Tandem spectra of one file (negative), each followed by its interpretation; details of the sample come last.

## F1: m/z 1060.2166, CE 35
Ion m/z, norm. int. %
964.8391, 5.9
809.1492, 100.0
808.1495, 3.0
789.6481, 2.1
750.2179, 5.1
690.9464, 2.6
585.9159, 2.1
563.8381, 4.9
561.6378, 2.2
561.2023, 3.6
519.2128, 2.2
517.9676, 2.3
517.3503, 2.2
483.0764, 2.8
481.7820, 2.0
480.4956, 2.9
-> Unknown. Observed at 4396 s.

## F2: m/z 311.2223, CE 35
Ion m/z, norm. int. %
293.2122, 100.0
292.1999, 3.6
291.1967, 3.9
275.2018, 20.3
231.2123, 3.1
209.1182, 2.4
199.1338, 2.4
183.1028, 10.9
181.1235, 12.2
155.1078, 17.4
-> C18H31O4-; most likely C18H32O4 as [M-H]-. No structure assigned. Observed at 4407 s.

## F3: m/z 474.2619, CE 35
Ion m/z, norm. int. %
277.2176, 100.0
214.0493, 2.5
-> LPE 18:3, C23H42NO7P, [M-H]-; lysophosphatidylethanolamine by its class-specific fragments. Observed at 4429 s.

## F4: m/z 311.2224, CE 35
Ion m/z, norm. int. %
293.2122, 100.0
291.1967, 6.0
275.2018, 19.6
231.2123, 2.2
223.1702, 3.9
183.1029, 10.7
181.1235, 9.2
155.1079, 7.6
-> C18H31O4-; most likely C18H32O4 as [M-H]-. No structure assigned. Observed at 4462 s.

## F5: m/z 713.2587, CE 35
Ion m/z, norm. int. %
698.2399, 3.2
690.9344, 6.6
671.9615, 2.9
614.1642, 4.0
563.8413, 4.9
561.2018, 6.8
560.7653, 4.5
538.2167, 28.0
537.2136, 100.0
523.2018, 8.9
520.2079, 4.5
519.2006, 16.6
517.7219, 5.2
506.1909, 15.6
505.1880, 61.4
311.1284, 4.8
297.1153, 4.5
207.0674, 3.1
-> C40H41O12-; most likely C40H42O12 as [M-H]-. No structure assigned. Observed at 4578 s.
Chance of each structure for C40H42O12 [M-H]-: 0.47 COc1cc(C=CC(=O)OCC(Cc2ccc(O)c(OC)c2)C(COC(=O)C=Cc2ccc(O)c(OC)c2)Cc2ccc(O)c(OC)c2)ccc1O; 0.04 COc1ccc(C=CC(=O)OCC(Cc2ccc(O)c(OC)c2)C(COC(=O)C=Cc2ccc(O)c(OC)c2)Cc2ccc(O)c(OC)c2)cc1O; 0.49 not listed

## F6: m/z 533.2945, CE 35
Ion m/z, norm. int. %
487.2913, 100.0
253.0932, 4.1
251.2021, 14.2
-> Ion formula C26H45O11-; adduct and structure open. Observed at 4633 s.

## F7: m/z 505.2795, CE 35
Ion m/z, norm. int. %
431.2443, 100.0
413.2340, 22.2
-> Ion formula C28H41O8-; adduct and structure open. Observed at 4663 s.

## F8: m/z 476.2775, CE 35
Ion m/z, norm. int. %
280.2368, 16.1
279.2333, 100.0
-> C23H43NO7P-; most likely C23H44NO7P as [M-H]-. No structure assigned. Likely class: Glycerophospholipids. Observed at 4703 s.

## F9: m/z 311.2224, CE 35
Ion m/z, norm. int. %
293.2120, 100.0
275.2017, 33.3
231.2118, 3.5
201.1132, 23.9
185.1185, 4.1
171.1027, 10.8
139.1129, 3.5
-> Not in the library, but it fragments like FA 18:2;O offset by +15.9949 = +O. (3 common, 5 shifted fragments) Ion C18H31O4-, neutral C18H32O4. The scaffold is a hypothesis. Observed at 4718 s.

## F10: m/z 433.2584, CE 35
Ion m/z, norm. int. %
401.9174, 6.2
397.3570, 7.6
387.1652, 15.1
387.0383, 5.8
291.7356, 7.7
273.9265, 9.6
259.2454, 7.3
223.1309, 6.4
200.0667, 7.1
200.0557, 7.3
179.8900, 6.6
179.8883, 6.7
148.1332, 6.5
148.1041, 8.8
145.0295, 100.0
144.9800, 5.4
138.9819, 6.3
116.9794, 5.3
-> Unknown. Observed at 4725 s.

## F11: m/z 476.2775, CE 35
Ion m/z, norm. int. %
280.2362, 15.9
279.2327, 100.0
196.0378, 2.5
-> C23H43NO7P-; most likely C23H44NO7P as [M-H]-. No structure assigned. Observed at 4791 s.

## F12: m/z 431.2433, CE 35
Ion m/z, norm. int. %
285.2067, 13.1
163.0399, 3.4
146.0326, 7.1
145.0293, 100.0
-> C25H35O6-; most likely C25H36O6 as [M-H]-. No structure assigned. Observed at 4937 s.

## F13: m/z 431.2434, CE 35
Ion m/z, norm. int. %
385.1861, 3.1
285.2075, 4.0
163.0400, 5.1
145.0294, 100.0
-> C25H35O6-; most likely C25H36O6 as [M-H]-. No structure assigned. Observed at 4973 s.

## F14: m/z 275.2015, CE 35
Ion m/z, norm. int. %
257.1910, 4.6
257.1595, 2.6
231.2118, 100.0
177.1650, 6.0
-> C18H27O2-; most likely C18H28O2 as [M-H]-. No structure assigned. Observed at 5006 s.

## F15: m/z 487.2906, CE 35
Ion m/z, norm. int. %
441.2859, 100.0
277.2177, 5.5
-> Ion formula C25H43O9-; adduct and structure open. Observed at 5035 s.

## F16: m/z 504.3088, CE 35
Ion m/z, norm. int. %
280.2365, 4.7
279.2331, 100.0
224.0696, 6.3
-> C25H47NO7P-; most likely C25H48NO7P as [M-H]-. No structure assigned. Likely class: Glycerophospholipids. Observed at 5085 s.
Chance of each structure for C25H48NO7P [M-H]-: 0.13 CCCCCC=CCC=CCCCCCCCC(=O)OCC(O)COP(=O)(O)OCCN(C)C (in silico); 0.13 CCCCCC=CCC=CCCCCCCCC(=O)OC(CO)COP(=O)(O)OCCN(C)C; 0.74 not listed

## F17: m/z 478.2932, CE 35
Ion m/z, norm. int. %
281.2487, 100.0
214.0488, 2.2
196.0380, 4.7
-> LPE 18:1, C23H46NO7P, [M-H]-; lysophosphatidylethanolamine by its class-specific fragments. Observed at 5192 s.

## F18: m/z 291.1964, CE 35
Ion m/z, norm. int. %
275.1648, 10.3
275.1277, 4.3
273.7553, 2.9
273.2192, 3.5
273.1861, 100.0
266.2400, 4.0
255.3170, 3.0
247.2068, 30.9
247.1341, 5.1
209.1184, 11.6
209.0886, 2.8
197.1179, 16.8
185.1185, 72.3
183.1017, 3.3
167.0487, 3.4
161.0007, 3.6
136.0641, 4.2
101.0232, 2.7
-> C18H27O3-; most likely C18H28O3 as [M-H]-. No structure assigned. Observed at 5203 s.

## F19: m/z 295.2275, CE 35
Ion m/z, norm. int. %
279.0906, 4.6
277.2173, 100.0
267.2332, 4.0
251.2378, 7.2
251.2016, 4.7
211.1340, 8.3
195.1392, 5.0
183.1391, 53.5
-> C18H31O3-; most likely C18H32O3 as [M-H]-. No structure assigned. Observed at 5229 s.

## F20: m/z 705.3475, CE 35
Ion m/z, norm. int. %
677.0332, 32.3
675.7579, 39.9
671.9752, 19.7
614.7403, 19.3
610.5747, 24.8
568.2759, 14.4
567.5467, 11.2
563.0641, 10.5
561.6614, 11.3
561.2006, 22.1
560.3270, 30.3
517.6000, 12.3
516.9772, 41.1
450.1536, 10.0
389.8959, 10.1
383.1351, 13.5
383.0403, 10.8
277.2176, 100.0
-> No confident match or formula. Observed at 5361 s.

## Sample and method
Listed for the study as a whole: Petroselinum crispum, blank sample
MS platform: LTQ-FT (Thermo Fisher Scientific)
Sample metadata: tissue: shoot; cultivar: Paramount; treatment: cultivation shelf grown; organism: Petroselinum crispum
Title: LC-MS analysis of parsley
